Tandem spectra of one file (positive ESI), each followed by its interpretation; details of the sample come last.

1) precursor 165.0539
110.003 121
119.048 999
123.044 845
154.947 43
The ion is C9H9O3+. (p = 0.99). Retention 10.4 min.
Peaks: 123.044 = C7H7O2+ (loss of C2H2O); 119.048 = C8H7O+ (loss of CH2O2)

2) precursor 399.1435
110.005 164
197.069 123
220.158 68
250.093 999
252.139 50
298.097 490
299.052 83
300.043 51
The ion is C15H23N6O5S+. Likely class: 5'-deoxyribonucleosides. (p = 1.00). Retention 14.8 min.
Peaks: 250.093 = C10H12N5O3+; 110.005 = C5H4NS+

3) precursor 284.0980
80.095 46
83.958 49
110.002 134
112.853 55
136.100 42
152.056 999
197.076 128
Ion C10H14N5O5+, likely [M+H]+ of C10H13N5O5; structure open. (p = 0.95). Retention 10.0 min.
Peaks: 152.056 = C5H6N5O+
Chance of each structure for C10H13N5O5 [M+H]+: 0.30 Guanosine, Nc1nc2c(ncn2C2OC(CO)C(O)C2O)c(=O)[nH]1; 0.03 Crotonoside, Nc1nc(O)nc2c1ncn2C1OC(CO)C(O)C1O; 0.67 something else

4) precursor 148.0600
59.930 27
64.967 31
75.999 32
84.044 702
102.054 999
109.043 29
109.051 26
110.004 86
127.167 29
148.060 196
Ion C5H10NO4+, likely [M+H]+ of C5H9NO4; structure open. Likely class: Carboxylic acids and derivatives. (p = 0.98). Retention 12.0 min.
Peaks: 148.060 = C5H10NO4+ (precursor); 102.054 = C4H8NO2+ (loss of CH2O2); 84.044 = C4H6NO+ (loss of CH2O2 + H2O)
Chance of each structure for C5H9NO4 [M+H]+: 0.30 glutamic acid, NC(CCC(=O)O)C(=O)O; 0.08 threo-beta-Methylaspartic acid, CC(C(=O)O)C(N)C(=O)O; 0.06 4-Hydroxyglutamate semialdehyde, NC(CC(O)C=O)C(=O)O; 0.56 something else

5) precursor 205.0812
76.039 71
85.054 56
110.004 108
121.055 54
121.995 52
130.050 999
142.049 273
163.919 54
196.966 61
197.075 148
Ion C7H13N2O5+, likely [M+H]+ of C7H12N2O5; structure open. Likely class: Carboxylic acids and derivatives. (p = 0.96). Retention 12.9 min.
Peaks: 142.049 = C6H8NO3+ (loss of CH5NO2); 130.050 = C5H8NO3+ (loss of C2H5NO2); 76.039 = C2H6NO2+
Chance of each structure for C7H12N2O5 [M+H]+: 0.11 Glutamylglycine, NC(CCC(=O)NCC(=O)O)C(=O)O; 0.89 something else

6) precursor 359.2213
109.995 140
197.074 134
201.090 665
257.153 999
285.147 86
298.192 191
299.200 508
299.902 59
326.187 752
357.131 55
Ion C22H31O4+, likely [M+H]+ of C22H30O4; structure open. (p = 0.90). Retention 2.9 min.
Peaks: 326.187 = C21H26O3+•; 299.200 = C20H27O2+ (loss of C2H4O2); 298.192 = C20H26O2+•; 285.147 = C18H21O3+ (loss of C4H10O); 257.153 = C17H21O2+; 201.090 = C13H13O2+
Chance of each structure for C22H30O4 [M+H]+: 0.05 CCCC(CC(=O)O)c1c2c(cc3c1OC(C)C(C)C3)C=CC(C)(C)O2 (in silico); 0.05 CC(=O)OC1CC(C)(C)C2CC(=O)c3cc(C(C)C)c(O)cc3C2(C)C1; 0.05 COC(=O)C1(C)CCCC2(C)c3ccc(C(C)C)c(OC)c3C(=O)CC12; 0.85 something else

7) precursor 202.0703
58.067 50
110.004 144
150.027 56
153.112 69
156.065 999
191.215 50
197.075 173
The ion is C8H12NO5+. (p = 0.94). Retention 11.6 min.
Peaks: 156.065 = C7H10NO3+ (loss of CH2O2)
Chance of each structure for C8H11NO5 [M+H]+: 0.17 1-(1-carboxyethyl)-5-oxopyrrolidine-3-carboxylic acid, CC(C(=O)O)N1CC(C(=O)O)CC1=O; 0.83 something else

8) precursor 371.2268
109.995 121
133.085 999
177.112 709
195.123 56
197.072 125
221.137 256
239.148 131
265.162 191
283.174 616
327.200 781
The ion is C16H35O9+. Likely class: Organooxygen compounds. (p = 0.99). Retention 3.9 min.
Peaks: 327.200 = C14H31O8+ (loss of C2H4O); 283.174 = C12H27O7+ (loss of C4H8O2); 265.162 = C12H25O6+; 239.148 = C10H23O6+; 221.137 = C10H21O5+; 195.123 = C8H19O5+; 177.112 = C8H17O4+; 133.085 = C6H13O3+

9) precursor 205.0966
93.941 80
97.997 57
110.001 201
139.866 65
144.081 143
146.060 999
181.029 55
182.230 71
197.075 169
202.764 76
Ion C11H13N2O2+, likely [M+H]+ of C11H12N2O2; structure open. (p = 0.95). Retention 9.0 min.
Peaks: 146.060 = C9H8NO+ (loss of C2H5NO); 144.081 = C10H10N+ (loss of CH3NO2)
Chance of each structure for C11H12N2O2 [M+H]+: 0.31 Tryptophan, NC(Cc1c[nH]c2ccccc12)C(=O)O; 0.69 something else

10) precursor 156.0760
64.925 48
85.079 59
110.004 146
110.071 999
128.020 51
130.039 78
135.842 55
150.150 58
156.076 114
Ion C6H10N3O2+, likely [M+H]+ of C6H9N3O2; structure open. (p = 0.97). Retention 12.6 min.
Peaks: 156.076 = C6H10N3O2+ (precursor); 110.071 = C5H8N3+ (loss of CH2O2)
Chance of each structure for C6H9N3O2 [M+H]+: 0.49 histidine, NC(Cc1c[nH]cn1)C(=O)O; 0.06 2-amino-1,3-diazabicyclo[3.2.0]hept-2-ene-7-carboxylic acid, NC1=NCC2CC(C(=O)O)N12; 0.04 Cc1ncc(N)n1CC(=O)O (in silico); 0.41 something else

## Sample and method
Species: Schizosaccharomyces pombe
Instrument: LTQ Orbitrap Classic (Thermo Scientific)
Run details: material: cell extract
Title: MetaboLights MTBLS316 - GNPS Specific biomarkers for stochastic division patterns and starvation-induced quiescence under limited glucose levels in fission yeast
Tags: Schizosaccharomyces pombe
